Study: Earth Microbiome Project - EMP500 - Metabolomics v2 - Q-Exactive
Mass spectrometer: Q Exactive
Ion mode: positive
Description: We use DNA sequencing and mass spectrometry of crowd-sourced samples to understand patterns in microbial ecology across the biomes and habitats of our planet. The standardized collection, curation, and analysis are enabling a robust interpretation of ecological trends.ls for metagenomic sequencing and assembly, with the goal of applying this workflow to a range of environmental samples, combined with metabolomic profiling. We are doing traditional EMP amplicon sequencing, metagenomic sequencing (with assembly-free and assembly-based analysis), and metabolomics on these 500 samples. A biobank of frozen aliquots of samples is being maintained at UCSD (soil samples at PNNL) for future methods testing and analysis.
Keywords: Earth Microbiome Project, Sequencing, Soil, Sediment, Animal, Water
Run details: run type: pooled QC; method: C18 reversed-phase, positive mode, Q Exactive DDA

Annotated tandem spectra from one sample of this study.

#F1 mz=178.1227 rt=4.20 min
strong (>30%): 178.1223 [C11H16NO+ (precursor)] 119.0491 [C8H7O+ (C3H9N lost)]
medium (5-30%): 58.0656 [C3H8N+ (C8H8O lost)] 91.0542 [C7H7+ (C4H9NO lost)] 130.9476 169.1470
weak (<5%): 104.9942
Annotation: Composition C11H16NO+; not identified further.
Possible structures for C11H16NO [M]+ (probability): 0.34 (3-formylphenyl)methyl-trimethylazanium, C[N+](C)(C)Cc1cccc(C=O)c1 | 0.27 (2-formylphenyl)methyl-trimethylazanium, C[N+](C)(C)Cc1ccccc1C=O | 0.16 trimethyl(phenacyl)azanium, C[N+](C)(C)CC(=O)c1ccccc1 | 0.04 (4-formylphenyl)methyl-trimethylazanium, C[N+](C)(C)Cc1ccc(C=O)cc1 | 0.19 something else

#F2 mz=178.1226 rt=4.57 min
strong (>30%): 178.1224 [C11H16NO+ (precursor)] 119.0492 [C8H7O+ (C3H9N lost)]
medium (5-30%): 58.0655 [C3H8N+ (C8H8O lost)] 91.0543 [C7H7+ (C4H9NO lost)] 155.9751
weak (<5%): 104.0377 61.9421 78.8733
Annotation: Composition C11H16NO+; not identified further.
Possible structures for C11H16NO [M]+ (probability): 0.34 (3-formylphenyl)methyl-trimethylazanium, C[N+](C)(C)Cc1cccc(C=O)c1 | 0.27 (2-formylphenyl)methyl-trimethylazanium, C[N+](C)(C)Cc1ccccc1C=O | 0.16 trimethyl(phenacyl)azanium, C[N+](C)(C)CC(=O)c1ccccc1 | 0.04 (4-formylphenyl)methyl-trimethylazanium, C[N+](C)(C)Cc1ccc(C=O)cc1 | 0.19 something else

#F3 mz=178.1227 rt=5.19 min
strong (>30%): 178.1221 [C11H16NO+ (precursor)] 119.0490 [C8H7O+ (C3H9N lost)]
medium (5-30%): 58.0655 [C3H8N+ (C8H8O lost)] 91.0540 [C7H7+ (C4H9NO lost)] 87.9397
weak (<5%): 69.8901
Annotation: Composition C11H16NO+; not identified further. Class: Benzene and substituted derivatives.
Possible structures for C11H16NO [M]+ (probability): 0.34 (3-formylphenyl)methyl-trimethylazanium, C[N+](C)(C)Cc1cccc(C=O)c1 | 0.27 (2-formylphenyl)methyl-trimethylazanium, C[N+](C)(C)Cc1ccccc1C=O | 0.16 trimethyl(phenacyl)azanium, C[N+](C)(C)CC(=O)c1ccccc1 | 0.04 (4-formylphenyl)methyl-trimethylazanium, C[N+](C)(C)Cc1ccc(C=O)cc1 | 0.19 something else

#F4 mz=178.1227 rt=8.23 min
strong (>30%): 178.1223 [C11H16NO+ (precursor)] 119.0492 [C8H7O+ (C3H9N lost)]
medium (5-30%): 58.0656 [C3H8N+ (C8H8O lost)] 91.0544 [C7H7+ (C4H9NO lost)] 146.9609 59.0734 155.9741 107.0851 [C8H11+ (C3H5NO lost)]
Annotation: Composition C11H16NO+; not identified further.
Possible structures for C11H16NO [M]+ (probability): 0.34 (3-formylphenyl)methyl-trimethylazanium, C[N+](C)(C)Cc1cccc(C=O)c1 | 0.27 (2-formylphenyl)methyl-trimethylazanium, C[N+](C)(C)Cc1ccccc1C=O | 0.16 trimethyl(phenacyl)azanium, C[N+](C)(C)CC(=O)c1ccccc1 | 0.04 (4-formylphenyl)methyl-trimethylazanium, C[N+](C)(C)Cc1ccc(C=O)cc1 | 0.19 something else

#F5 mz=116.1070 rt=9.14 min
strong (>30%): 74.0966 [C4H12N+ (C2H2O lost)] 116.1069 [C6H14NO+ (precursor)]
medium (5-30%): 74.0603 [C3H8NO+ (C3H6 lost)]
weak (<5%): 88.0757 [C4H10NO+ (C2H4 lost)] 85.9240 52.9807
Annotation: Composition C6H14NO+; not identified further. Class: Carboxylic acids and derivatives.

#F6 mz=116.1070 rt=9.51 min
strong (>30%): 74.0966 [C4H12N+ (C2H2O lost)] 116.1071 [C6H14NO+ (precursor)]
medium (5-30%): 74.0603 [C3H8NO+ (C3H6 lost)]
weak (<5%): 62.9974
Annotation: Composition C6H14NO+; not identified further. Class: Carboxylic acids and derivatives.

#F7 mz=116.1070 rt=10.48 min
strong (>30%): 74.0967 [C4H12N+ (C2H2O lost)] 116.1070 [C6H14NO+ (precursor)]
medium (5-30%): 74.0602 [C3H8NO+ (C3H6 lost)] 64.9069
weak (<5%): 56.8975
Annotation: Composition C6H14NO+; not identified further. Class: Carboxylic acids and derivatives.

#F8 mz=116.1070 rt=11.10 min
strong (>30%): 74.0966 [C4H12N+ (C2H2O lost)] 116.1069 [C6H14NO+ (precursor)]
medium (5-30%): 74.0602 [C3H8NO+ (C3H6 lost)] 84.9082
Annotation: Composition C6H14NO+; not identified further. Class: Carboxylic acids and derivatives.

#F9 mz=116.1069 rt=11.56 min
strong (>30%): 74.0966 [C4H12N+ (C2H2O lost)] 116.1069 [C6H14NO+ (precursor)]
medium (5-30%): 74.0600 [C3H8NO+ (C3H6 lost)]
weak (<5%): 78.9902 94.9629 88.9728 62.9732
Annotation: Composition C6H14NO+; not identified further. Class: Carboxylic acids and derivatives.
